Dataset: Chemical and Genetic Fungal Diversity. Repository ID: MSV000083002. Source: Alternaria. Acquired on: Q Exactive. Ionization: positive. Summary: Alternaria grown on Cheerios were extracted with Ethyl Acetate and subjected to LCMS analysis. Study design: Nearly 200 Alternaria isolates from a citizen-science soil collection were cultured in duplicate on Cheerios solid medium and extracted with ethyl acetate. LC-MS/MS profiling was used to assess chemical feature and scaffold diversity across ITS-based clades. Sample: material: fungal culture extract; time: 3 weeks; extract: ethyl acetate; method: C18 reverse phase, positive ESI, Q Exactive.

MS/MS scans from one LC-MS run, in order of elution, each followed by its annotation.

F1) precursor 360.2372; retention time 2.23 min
1. 76.0756, int 10 C3H10NO+
2. 81.0698, int 8 C6H9+
3. 84.0807, int 6 C5H10N+
4. 116.1068, int 100 C6H14NO+
5. 117.1102, int 3
6. 123.1166, int 24 C9H15+
7. 142.1225, int 4 C8H16NO+
8. 145.0493, int 5 C6H9O4+
9. 216.1227, int 8 C10H18NO4+ loss of C8H16O2
10. 360.2373, int 50 C18H34NO6+ (precursor)
Annotation?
The ion is C18H34NO6+. Confidence 0.97.

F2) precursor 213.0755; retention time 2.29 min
1. 57.0701, int 57 C4H9+ loss of C6H4O5
2. 85.0647, int 13 C5H9O+ loss of C5H4O4
3. 93.0698, int 13 C7H9+ loss of C3H4O5
4. 99.0076, int 20 C4H3O3+ loss of C6H10O2
5. 139.0388, int 100 C7H7O3+ loss of C3H6O2
6. 149.0595, int 24 C9H9O2+ loss of CH2O2 + H2O
7. 151.0731, int 16
8. 170.0809, int 17
9. 172.0965, int 72
10. 178.0621, int 28 C10H10O3+•
Best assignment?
The ion is C10H13O5+. Confidence 1.00.

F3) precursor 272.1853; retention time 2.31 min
1. 58.0653, int 83 C3H8N+
2. 81.0698, int 7 C6H9+ loss of C8H17NO4
3. 84.0807, int 6 C5H10N+ loss of C9H16O4
4. 115.0388, int 4 C5H7O3+ loss of C9H19NO
5. 123.1166, int 23 C9H15+ loss of C5H11NO4
6. 140.0162, int 5
7. 140.1432, int 8 C9H18N+ loss of C5H8O4
8. 166.0320, int 4
9. 230.0477, int 6
10. 272.1853, int 100 C14H26NO4+ (precursor)
What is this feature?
Ion C14H26NO4+, likely [M+H]+ of C14H25NO4; structure open. Likely class: Fatty Acyls. Confidence 0.96.
Candidates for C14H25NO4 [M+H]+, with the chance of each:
  COC(=O)CCC(=O)OC1CC(C)(C)NC(C)(C)C1, p=0.25
  CC1(C)CC(OC(=O)CCCC(=O)O)CC(C)(C)N1, p=0.23
  CC(CC(=O)OC1CC(C)(C)NC(C)(C)C1)C(=O)O, p=0.04
  not listed, p=0.48

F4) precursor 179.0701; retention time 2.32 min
1. 91.0541, int 9 C7H7+ loss of C3H4O3
2. 95.0490, int 93 C6H7O+ loss of C4H4O2
3. 105.0697, int 41 C8H9+ loss of C2H2O3
4. 119.0490, int 23 C8H7O+ loss of C2H4O2
5. 133.0646, int 46 C9H9O+ loss of CH2O2
6. 135.0439, int 8 C8H7O2+ loss of C2H4O
7. 137.0595, int 15 C8H9O2+ loss of C2H2O
8. 151.0752, int 11 C9H11O2+ loss of CO
9. 161.0594, int 100 C10H9O2+ loss of H2O
10. 179.0700, int 74 C10H11O3+ (precursor)
Best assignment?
The ion is C10H11O3+. Confidence 1.00.

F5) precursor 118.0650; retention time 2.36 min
1. 53.0388, int 7 C4H5+ loss of C4H3N
2. 57.0701, int 3
3. 60.0446, int 3
4. 65.0386, int 4 C5H5+ loss of C3H3N
5. 72.0807, int 12
6. 91.0541, int 100 C7H7+ loss of HCN
7. 95.0490, int 21
8. 105.0446, int 4
9. 115.0541, int 2
10. 118.0649, int 68 C8H8N+ (precursor)
Best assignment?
The ion is C8H8N+. Confidence 1.00.

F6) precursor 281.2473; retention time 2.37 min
1. 57.0700, int 41 C4H9+
2. 69.0699, int 97 C5H9+
3. 81.0698, int 64 C6H9+
4. 83.0854, int 93 C6H11+ loss of C12H22O2
5. 95.0854, int 79 C7H11+ loss of C11H22O2
6. 97.1011, int 100 C7H13+ loss of C11H20O2
7. 109.1011, int 48 C8H13+ loss of C10H20O2
8. 111.1168, int 50 C8H15+ loss of C10H18O2
9. 245.2261, int 59 C18H29+ loss of 2 H2O
10. 263.2362, int 59 C18H31O+ loss of H2O
What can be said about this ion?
Lipid FA 18:2 (C18H32O2, [M+H]+), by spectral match.

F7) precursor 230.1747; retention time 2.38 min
1. 100.0756, int 26
2. 109.1011, int 14 C8H13+ loss of C4H11NO3
3. 113.0595, int 23 C6H9O2+ loss of C6H15NO
4. 121.1011, int 21 C9H13+ loss of C3H11NO3
5. 123.0802, int 36 C8H11O+ loss of C4H13NO2
6. 141.0908, int 100 C8H13O2+ loss of C4H11NO
7. 151.0735, int 13
8. 167.1065, int 19 C10H15O2+ loss of C2H9NO
9. 185.1171, int 37 C10H17O3+ loss of C2H7N
10. 212.1274, int 25
What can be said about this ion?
The ion is C12H24NO3+. Confidence 1.00.

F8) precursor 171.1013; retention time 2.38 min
1. 89.0708, int 31
2. 107.0854, int 37 C8H11+ loss of CH2O2 + H2O
3. 109.0647, int 26 C7H9O+ loss of C2H6O2
4. 111.0439, int 75 C6H7O2+ loss of C3H8O
5. 111.0802, int 43 C7H11O+ loss of C2H4O2
6. 125.0595, int 100 C7H9O2+ loss of C2H6O
7. 125.0959, int 45 C8H13O+ loss of CH2O2
8. 127.0751, int 23 C7H11O2+ loss of C2H4O
9. 148.9768, int 43
10. 153.0907, int 38 C9H13O2+ loss of H2O
Best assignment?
The ion is C9H15O3+. Confidence 1.00.

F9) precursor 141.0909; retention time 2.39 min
1. 67.0543, int 16 C5H7+ loss of C3H6O2
2. 81.0698, int 6 C6H9+ loss of C2H4O2
3. 95.0490, int 12 C6H7O+ loss of C2H6O
4. 95.0854, int 100 C7H11+ loss of CH2O2
5. 96.0887, int 6
6. 99.0439, int 7 C5H7O2+ loss of C3H6
7. 113.9635, int 7
8. 123.0439, int 22
9. 123.0802, int 69 C8H11O+ loss of H2O
10. 141.0909, int 31 C8H13O2+ (precursor)
What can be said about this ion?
The ion is C8H13O2+. Confidence 1.00. May be an in-source fragment of F7.

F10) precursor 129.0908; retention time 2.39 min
1. 55.0545, int 35 C4H7+ loss of C3H6O2
2. 69.0699, int 50 C5H9+ loss of C2H4O2
3. 73.0647, int 15 C4H9O+ loss of C3H4O
4. 83.0854, int 100 C6H11+ loss of CH2O2
5. 84.0444, int 5
6. 84.0887, int 5
7. 86.0964, int 3
8. 97.0075, int 4
9. 111.0803, int 15 C7H11O+ loss of H2O
10. 129.0909, int 22 C7H13O2+ (precursor)
What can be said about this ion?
Ion C7H13O2+, likely [M+H]+ of C7H12O2; structure open. Likely class: Lactones. Confidence 0.92.
Candidates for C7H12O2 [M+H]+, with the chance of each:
  CCC1CCCC(=O)O1, p=0.04
  4-butan-2-yloxetan-2-one, CCC(C)C1CC(=O)O1, p=0.04
  CC1CCC(=O)OC1C, p=0.04
  not listed, p=0.88

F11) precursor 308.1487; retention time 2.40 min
1. 82.0650, int 12 C5H8N+
2. 125.0596, int 8 C7H9O2+ loss of C9H13NO3
3. 128.0704, int 100 C6H10NO2+ loss of C10H12O3
4. 129.0739, int 4
5. 139.0751, int 3
6. 163.0753, int 3
7. 181.0858, int 5 C10H13O3+ loss of C6H9NO2
8. 308.1487, int 11 C16H22NO5+ (precursor)
What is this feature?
The ion is C16H22NO5+. Confidence 0.99.

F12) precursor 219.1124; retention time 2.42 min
1. 84.0443, int 9
2. 132.0806, int 7 C9H10N+ loss of C3H5NO2
3. 135.0438, int 7
4. 143.0700, int 5
5. 159.0915, int 62 C10H11N2+ loss of C2H4O2
6. 160.0755, int 100 C10H10NO+ loss of C2H5NO
7. 161.0788, int 5
8. 177.1021, int 37 C10H13N2O+ loss of C2H2O
9. 201.1022, int 31 C12H13N2O+ loss of H2O
10. 219.1148, int 21 C12H15N2O2+ (precursor)
Best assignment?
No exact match. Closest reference: C5:0 Serotonin, CCCCC(=O)NCCc1c[nH]c2ccc(O)cc12 ([M+H]+ 261.1598), shifted by -42.0470 (-C3H6). 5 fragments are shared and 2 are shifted. So [M+H]+ of C12H14N2O2. Treat the relationship as a lead only.

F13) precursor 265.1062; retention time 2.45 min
1. 83.0490, int 11 C5H7O+ loss of C9H10O4
2. 139.0388, int 40 C7H7O3+ loss of C7H10O2
3. 163.0862, int 11
4. 168.0778, int 84 C9H12O3+•
5. 203.1063, int 45 C13H15O2+ loss of CH2O3
6. 223.0272, int 12
7. 241.0379, int 34
8. 242.0419, int 8
9. 247.0960, int 14 C14H15O4+ loss of H2O
10. 265.1060, int 100 C14H17O5+ (precursor)
What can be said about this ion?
The ion is C14H17O5+. Confidence 1.00.

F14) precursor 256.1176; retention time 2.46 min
1. 122.0599, int 20 C7H8NO+ loss of C5H10O4
2. 148.1119, int 13 C10H14N+ loss of C2H4O5
3. 151.0725, int 34
4. 163.0726, int 36
5. 164.1068, int 100 C10H14NO+ loss of C2H4O4
6. 165.0881, int 25
7. 192.1016, int 38 C11H14NO2+ loss of CH2O2 + H2O
8. 195.0985, int 17
9. 210.1122, int 51 C11H16NO3+ loss of CH2O2
10. 238.1071, int 31 C12H16NO4+ loss of H2O
Which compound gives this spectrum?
Ion C12H18NO5+, likely [M+H]+ of C12H17NO5; structure open. Confidence 0.93.

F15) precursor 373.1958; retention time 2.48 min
1. 70.0652, int 14 C4H8N+
2. 84.0809, int 15 C5H10N+
3. 98.0601, int 13 C5H8NO+
4. 111.0441, int 16 C6H7O2+
5. 126.0548, int 39 C6H8NO2+
6. 209.1638, int 14 C12H21N2O+ loss of C5H8O6
7. 246.1332, int 18 C11H20NO5+ loss of C6H9NO2
8. 327.1909, int 100 C16H27N2O5+ loss of CH2O2
9. 355.1864, int 28 C17H27N2O6+ loss of H2O
10. 373.1995, int 25 C17H29N2O7+ (precursor)
What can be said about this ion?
Ion C17H29N2O7+, likely [M+H]+ of C17H28N2O7; structure open. Confidence 0.90.

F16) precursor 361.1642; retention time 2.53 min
1. 102.0912, int 4
2. 123.0439, int 13 C7H7O2+
3. 123.1168, int 5 C9H15+
4. 146.1175, int 14
5. 163.0752, int 5 C10H11O2+ loss of C10H14O4
6. 181.0857, int 100 C10H13O3+ loss of C10H12O3
7. 182.0895, int 7
8. 192.0392, int 4
9. 220.1176, int 5
10. 260.1490, int 11
Best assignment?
The ion is C20H25O6+. Confidence 0.99.

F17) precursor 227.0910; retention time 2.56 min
1. 86.0963, int 10
2. 125.0596, int 41 C7H9O2+ loss of C4H6O3
3. 149.0596, int 11 C9H9O2+ loss of C2H6O3
4. 151.0748, int 16 C9H11O2+ loss of C2H4O3
5. 153.0544, int 100 C8H9O3+ loss of C3H6O2
6. 165.0881, int 30
7. 167.0700, int 37 C9H11O3+ loss of C2H4O2
8. 177.0544, int 11 C10H9O3+ loss of CH6O2
9. 195.0650, int 63 C10H11O4+ loss of CH4O
10. 210.1485, int 21
Best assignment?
C11H15O5+ fits the precursor and fragments; [M+H]+ of C11H14O5. Structure not assigned.

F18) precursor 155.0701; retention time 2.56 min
1. 67.0543, int 6 C5H7+ loss of C3H4O3
2. 81.0698, int 12 C6H9+ loss of C2H2O3
3. 95.0490, int 7 C6H7O+ loss of C2H4O2
4. 95.0854, int 7
5. 109.0647, int 14 C7H9O+ loss of CH2O2
6. 109.1010, int 6
7. 113.9635, int 8
8. 137.0232, int 5
9. 137.0596, int 14 C8H9O2+ loss of H2O
10. 155.0700, int 100 C8H11O3+ (precursor)
Identity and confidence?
Ion C8H11O3+, likely [M+H]+ of C8H10O3; structure open. Confidence 0.75.

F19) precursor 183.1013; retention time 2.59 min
1. 79.0541, int 5 C6H7+ loss of C4H8O3
2. 81.0698, int 6 C6H9+ loss of C4H6O3
3. 93.0698, int 18 C7H9+ loss of C3H6O3
4. 95.0854, int 7 C7H11+ loss of C3H4O3
5. 97.0647, int 19 C6H9O+ loss of C4H6O2
6. 119.0854, int 6 C9H11+ loss of CH2O2 + H2O
7. 123.0438, int 14 C7H7O2+ loss of C3H8O
8. 123.0802, int 18 C8H11O+ loss of C2H4O2
9. 125.0595, int 32 C7H9O2+ loss of C3H6O
10. 183.1014, int 100 C10H15O3+ (precursor)
Best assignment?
The ion is C10H15O3+. Confidence 1.00.

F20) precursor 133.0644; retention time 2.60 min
1. 55.0181, int 4 C3H3O+ loss of C6H6
2. 79.0542, int 9 C6H7+ loss of C3H2O
3. 86.0963, int 2
4. 91.0543, int 3 C7H7+ loss of C2H2O
5. 103.0541, int 6 C8H7+ loss of CH2O
6. 105.0698, int 62 C8H9+ loss of CO
7. 106.0649, int 3
8. 106.0731, int 3
9. 115.0542, int 2
10. 133.0647, int 100 C9H9O+ (precursor)
What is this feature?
The ion is C9H9O+. Confidence 1.00.

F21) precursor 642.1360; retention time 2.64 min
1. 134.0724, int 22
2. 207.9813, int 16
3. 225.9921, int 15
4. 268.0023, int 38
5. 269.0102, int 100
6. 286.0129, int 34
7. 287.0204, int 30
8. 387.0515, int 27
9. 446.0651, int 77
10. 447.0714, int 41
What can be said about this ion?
Unknown.

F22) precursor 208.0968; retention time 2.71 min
1. 55.0545, int 31 C4H7+ loss of C7H7NO3
2. 101.0596, int 67 C5H9O2+ loss of C6H5NO
3. 108.0442, int 100 C6H6NO+ loss of C5H8O2
4. 120.0806, int 42 C8H10N+ loss of C3H4O3
5. 122.0598, int 35 C7H8NO+ loss of C4H6O2
6. 148.0754, int 33 C9H10NO+ loss of C2H4O2
7. 150.0911, int 22 C9H12NO+ loss of C2H2O2
8. 162.0910, int 23 C10H12NO+ loss of CH2O2
9. 180.1016, int 60 C10H14NO2+ loss of CO
10. 208.0965, int 38 C11H14NO3+ (precursor)
What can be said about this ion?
The ion is C11H14NO3+. Confidence 0.99.

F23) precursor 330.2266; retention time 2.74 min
1. 76.0756, int 10 C3H10NO+
2. 81.0698, int 7 C6H9+
3. 84.0807, int 4 C5H10N+
4. 115.0388, int 5 C5H7O3+
5. 116.1068, int 100 C6H14NO+
6. 117.1101, int 4
7. 123.1166, int 27 C9H15+
8. 142.1224, int 4 C8H16NO+ loss of C9H16O4
9. 267.0151, int 3
10. 330.2268, int 51 C17H32NO5+ (precursor)
Which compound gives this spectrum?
Ion C17H32NO5+, likely [M+H]+ of C17H31NO5; structure open. Confidence 0.97.
Candidates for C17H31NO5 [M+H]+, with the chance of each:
  COCCN1C(C)(C)CC(OC(=O)CCCC(=O)O)CC1(C)C (in silico), p=0.09
  COCCN1C(C)(C)CC(OC(=O)CCC(=O)OC)CC1(C)C (in silico), p=0.06
  not listed, p=0.85

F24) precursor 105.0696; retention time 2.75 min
1. 53.0389, int 4 C4H5+ loss of C4H4
2. 58.0654, int 3
3. 65.0386, int 5 C5H5+ loss of C3H4
4. 77.0386, int 1 C6H5+ loss of C2H4
5. 79.0542, int 19 C6H7+ loss of C2H2
6. 87.0439, int 1
7. 95.0490, int 11
8. 103.0542, int 12
9. 105.0698, int 100 C8H9+ (precursor)
What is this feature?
The ion is C8H9+. Confidence 1.00.

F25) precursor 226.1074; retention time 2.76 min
1. 80.0494, int 13 C5H6N+ loss of C6H10O4
2. 101.0596, int 25 C5H9O2+ loss of C6H7NO2
3. 108.0442, int 33 C6H6NO+ loss of C5H10O3
4. 120.0806, int 9 C8H10N+ loss of C3H6O4
5. 122.0598, int 10 C7H8NO+ loss of C4H8O3
6. 150.0911, int 21 C9H12NO+ loss of C2H4O3
7. 162.0910, int 10 C10H12NO+ loss of CH2O2 + H2O
8. 167.0700, int 11 C9H11O3+ loss of C2H5NO
9. 180.1016, int 100 C10H14NO2+ loss of CH2O2
10. 208.0965, int 48 C11H14NO3+ loss of H2O
Which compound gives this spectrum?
Ion C11H16NO4+, likely [M+H]+ of C11H15NO4; structure open. Confidence 1.00.
Candidates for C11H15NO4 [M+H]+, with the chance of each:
  5-[2-formyl-5-(hydroxymethyl)pyrrol-1-yl]pentanoic acid, O=Cc1ccc(CO)n1CCCCC(=O)O (in silico), p=0.11
  not listed, p=0.89

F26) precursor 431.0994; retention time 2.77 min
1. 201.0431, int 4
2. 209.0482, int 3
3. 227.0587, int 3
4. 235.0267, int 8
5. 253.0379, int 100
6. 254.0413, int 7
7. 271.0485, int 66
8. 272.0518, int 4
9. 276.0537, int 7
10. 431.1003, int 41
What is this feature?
Not annotated.

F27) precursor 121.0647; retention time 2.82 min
1. 53.0389, int 6 C4H5+ loss of C4H4O
2. 65.0387, int 6 C5H5+ loss of C3H4O
3. 79.0542, int 11 C6H7+ loss of C2H2O
4. 91.0542, int 32 C7H7+ loss of CH2O
5. 92.0494, int 15
6. 93.0698, int 53 C7H9+ loss of CO
7. 95.0491, int 17 C6H7O+ loss of C2H2
8. 103.0542, int 28 C8H7+ loss of H2O
9. 105.0698, int 15
10. 121.0647, int 100 C8H9O+ (precursor)
Best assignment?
The ion is C8H9O+. Likely class: Benzene and substituted derivatives. Confidence 1.00.

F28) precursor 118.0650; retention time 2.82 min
1. 53.0389, int 13 C4H5+ loss of C4H3N
2. 58.0653, int 6
3. 59.0731, int 7
4. 72.0808, int 19
5. 91.0542, int 66 C7H7+ loss of HCN
6. 95.0490, int 34
7. 100.1119, int 4
8. 105.0447, int 7
9. 115.0543, int 4
10. 118.0650, int 100 C8H8N+ (precursor)
Identity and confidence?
The ion is C8H8N+. Confidence 1.00.

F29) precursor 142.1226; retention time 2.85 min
1. 55.0545, int 9 C4H7+ loss of C4H9NO
2. 60.0446, int 100 C2H6NO+ loss of C6H10
3. 83.0855, int 36 C6H11+ loss of C2H5NO
4. 97.0648, int 2
5. 97.1011, int 3
6. 125.0232, int 2
7. 142.1226, int 77 C8H16NO+ (precursor)
Which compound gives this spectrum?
Ion C8H16NO+, likely [M+H]+ of C8H15NO; structure open. Confidence 0.93.
Candidates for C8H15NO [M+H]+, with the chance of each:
  N-Cyclohexylacetamide, CC(=O)NC1CCCCC1, p=0.47
  not listed, p=0.53

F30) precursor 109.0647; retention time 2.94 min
1. 53.0389, int 16 C4H5+ loss of C3H4O
2. 67.0543, int 75 C5H7+ loss of C2H2O
3. 79.0542, int 34 C6H7+ loss of CH2O
4. 80.0495, int 9
5. 81.0335, int 9 C5H5O+ loss of C2H4
6. 81.0698, int 73 C6H9+ loss of CO
7. 87.0040, int 31
8. 91.0542, int 9 C7H7+ loss of H2O
9. 92.0494, int 27
10. 109.0647, int 100 C7H9O+ (precursor)
Best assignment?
The ion is C7H9O+. Confidence 1.00.

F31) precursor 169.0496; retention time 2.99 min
1. 79.0542, int 16 C6H7+ loss of C2H2O4
2. 81.0698, int 11 C6H9+ loss of C2O4
3. 109.0283, int 8 C6H5O2+ loss of C2H4O2
4. 109.0647, int 11
5. 123.0439, int 26 C7H7O2+ loss of CH2O2
6. 123.0802, int 11
7. 123.1166, int 8
8. 151.0388, int 19 C8H7O3+ loss of H2O
9. 151.0751, int 10
10. 169.0493, int 100 C8H9O4+ (precursor)
Annotation?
Level 3: related to the [M+H]+ ion of 2-(hydroxymethyl)benzoic acid, O=C(O)c1ccccc1CO, with +O (+15.9949 Da). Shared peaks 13, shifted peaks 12. Likely C8H8O4, observed as [M+H]+. The formula is firmer than the structure.

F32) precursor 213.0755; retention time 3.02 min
1. 57.0701, int 17 C4H9+ loss of C6H4O5
2. 69.0335, int 20 C4H5O+ loss of C6H8O4
3. 97.0283, int 6 C5H5O2+ loss of C5H8O3
4. 111.0076, int 26 C5H3O3+ loss of C5H10O2
5. 111.0439, int 34 C6H7O2+ loss of C4H6O3
6. 125.0596, int 8 C7H9O2+ loss of C3H4O3
7. 139.0388, int 8 C7H7O3+ loss of C3H6O2
8. 153.0544, int 100 C8H9O3+ loss of C2H4O2
9. 171.0649, int 43 C8H11O4+ loss of C2H2O
10. 172.0965, int 20
Annotation?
Ion C10H13O5+, likely [M+H]+ of C10H12O5; structure open. Confidence 0.95.

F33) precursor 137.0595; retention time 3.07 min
1. 67.0543, int 9 C5H7+ loss of C3H2O2
2. 79.0542, int 7 C6H7+ loss of C2H2O2
3. 81.0698, int 22 C6H9+ loss of C2O2
4. 91.0541, int 8 C7H7+ loss of CH2O2
5. 95.0854, int 7
6. 109.0647, int 15 C7H9O+ loss of CO
7. 119.0490, int 9 C8H7O+ loss of H2O
8. 120.0443, int 11
9. 127.0388, int 9
10. 137.0595, int 100 C8H9O2+ (precursor)
Identity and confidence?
The ion is C8H9O2+. Confidence 1.00.

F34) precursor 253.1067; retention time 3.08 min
1. 147.0438, int 45 C9H7O2+ loss of C4H10O3
2. 151.0751, int 44 C9H11O2+ loss of C4H6O3
3. 161.0957, int 16 C11H13O+ loss of C2H4O4
4. 165.0544, int 29 C9H9O3+ loss of C4H8O2
5. 175.0387, int 32 C10H7O3+ loss of C3H10O2
6. 177.0544, int 18 C10H9O3+ loss of C3H8O2
7. 179.1063, int 33 C11H15O2+ loss of C2H2O3
8. 193.0493, int 20 C10H9O4+ loss of C3H8O
9. 207.1009, int 40 C12H15O3+ loss of CH2O2
10. 235.0960, int 100 C13H15O4+ loss of H2O
What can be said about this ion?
The ion is C13H17O5+. Confidence 1.00.

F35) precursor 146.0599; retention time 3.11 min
1. 91.0541, int 6 C7H7+ loss of C2HNO
2. 103.0541, int 4
3. 118.0649, int 100 C8H8N+ loss of CO
4. 119.0683, int 6
5. 119.0853, int 3
6. 146.0598, int 57 C9H8NO+ (precursor)
Annotation?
The ion is C9H8NO+. Confidence 1.00.

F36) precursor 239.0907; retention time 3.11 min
1. 81.0698, int 9 C6H9+ loss of C6H6O5
2. 109.0646, int 10 C7H9O+ loss of C5H6O4
3. 133.0646, int 6 C9H9O+ loss of C3H6O4
4. 137.0595, int 33 C8H9O2+ loss of C4H6O3
5. 179.0700, int 20 C10H11O3+ loss of C2H4O2
6. 197.0805, int 100 C10H13O4+ loss of C2H2O
7. 198.0839, int 18
8. 198.1120, int 48
9. 221.0803, int 11 C12H13O4+ loss of H2O
10. 239.0905, int 9 C12H15O5+ (precursor)
What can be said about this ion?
Ion C12H15O5+, likely [M+H]+ of C12H14O5; structure open. Confidence 0.95.

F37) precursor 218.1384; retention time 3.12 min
1. 109.1010, int 8 C8H13+ loss of C2H7NO4
2. 113.0595, int 55 C6H9O2+ loss of C4H11NO2
3. 137.0959, int 26 C9H13O+ loss of CH7NO3
4. 155.1064, int 43 C9H15O2+ loss of CH5NO2
5. 165.0907, int 20 C10H13O2+ loss of 2 H2O + NH3
6. 176.9715, int 5
7. 183.1013, int 19 C10H15O3+ loss of H2O + NH3
8. 191.0699, int 51
9. 201.1120, int 100 C10H17O4+ loss of NH3
10. 202.1152, int 5
Best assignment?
Ion C10H20NO4+, likely [M+NH4]+ of C10H16O4; structure open. Confidence 0.95.

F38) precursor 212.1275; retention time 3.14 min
1. 57.0701, int 34 C4H9+ loss of C7H9NO3
2. 125.0595, int 14 C7H9O2+ loss of C4H9NO
3. 137.0596, int 10 C8H9O2+ loss of C3H9NO
4. 150.0911, int 16 C9H12NO+ loss of C2H6O2
5. 151.0732, int 9
6. 153.0544, int 25 C8H9O3+ loss of C3H9N
7. 166.1224, int 100 C10H16NO+ loss of CH2O2
8. 170.0809, int 12 C8H12NO3+ loss of C3H6
9. 194.1173, int 67 C11H16NO2+ loss of H2O
10. 212.1281, int 16 C11H18NO3+ (precursor)
Best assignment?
Ion C11H18NO3+, likely [M+H]+ of C11H17NO3; structure open. Confidence 0.84.
